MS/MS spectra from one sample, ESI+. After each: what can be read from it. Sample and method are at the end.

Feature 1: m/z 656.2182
55.0187:4 (C3H3O+)
69.0343:11 (C4H5O+)
81.0341:10 (C5H5O+)
85.0290:35 (C4H5O2+)
87.0082:11 (C3H3O3+)
91.0548:12 (C7H7+)
97.0289:14 (C5H5O2+)
99.0445:6 (C5H7O2+)
105.0186:12 (C3H5O4+)
107.0495:38 (C7H7O+)
109.0288:14 (C6H5O2+)
119.0493:16 (C8H7O+)
127.0391:23 (C6H7O3+)
135.0441:32 (C8H7O2+)
145.0494:14 (C6H9O4+)
159.0287:8 (C6H7O5+)
165.0698:4 (C13H9+)
183.0802:6 (C13H11O+)
189.0394:4
211.0755:4 (C14H11O2+)
229.0858:100 (C14H13O3+)
231.0492:6
241.0857:8 (C15H13O3+)
253.0859:28 (C16H13O3+)
271.0963:24 (C16H15O4+)
295.0964:15 (C18H15O4+)
319.0963:6 (C20H15O4+)
337.1068:9 (C20H17O5+)
Annotation: Composition C29H38NO16+; not identified further. Confidence 0.91. Collision energy 27.5.

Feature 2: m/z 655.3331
55.0551:23 (C4H7+)
57.0343:19 (C3H5O+)
67.0550:45 (C5H7+)
69.0343:28 (C4H5O+)
79.0549:46 (C6H7+)
81.0342:100 (C5H5O+)
81.0706:45 (C6H9+)
83.0499:26 (C5H7O+)
83.0862:25 (C6H11+)
85.0290:26 (C4H5O2+)
91.0548:44 (C7H7+)
93.0704:34 (C7H9+)
95.0497:30 (C6H7O+)
95.0861:23 (C7H11+)
97.0290:31 (C5H5O2+)
105.0703:30 (C8H9+)
107.0496:16
107.0859:23 (C8H11+)
109.0288:16 (C6H5O2+)
109.1016:19 (C8H13+)
119.0858:23 (C9H11+)
121.1014:20 (C9H13+)
131.0856:16 (C10H11+)
147.1167:16 (C11H15+)
193.1226:35 (C12H17O2+)
211.1328:40
267.1593:18
655.3312:25 (C33H51O13+ (precursor))
Annotation: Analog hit: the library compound | C=C1CCC2C(C)(COC3OC(COC(=O)CC(=O)O)C(O)C(O)C3O)CCCC2(C)C1CCC1=CCOC1=O | [M+H]+ | delta +88.0524 | +C4H8O2. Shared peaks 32, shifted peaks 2. Ion C33H51O13+, neutral C33H50O13. The scaffold is a hypothesis. Collision energy 27.5.

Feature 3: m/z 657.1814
67.0550:2
81.0705:2
91.0546:2
93.0704:2
103.0546:2
131.0492:2
137.0962:3
153.0182:3
165.0910:23 (C10H13O2+)
177.0546:2
178.0624:3
191.0702:3
203.0336:2
229.0495:3
242.0573:6
257.0444:38 (C14H9O5+)
258.0521:9
285.0391:5 (C15H9O6+)
286.0471:21 (C15H10O6+•)
287.0548:14 (C15H11O6+)
297.0392:3
327.0497:2
341.0655:2
462.0943:2
465.1184:4
477.1181:15 (C26H21O9+)
495.1284:100 (C26H23O10+)
496.1324:3
Annotation: C32H33O15+; most likely C32H32O15 as [M+H]+. No structure assigned. Confidence 0.98. Collision energy 27.5.

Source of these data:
Source given for the study: Causonis japonica
Instrument: Q Exactive
Dataset: Reference metabolome of Causonis japonica, several tissues, redundant spectra removed
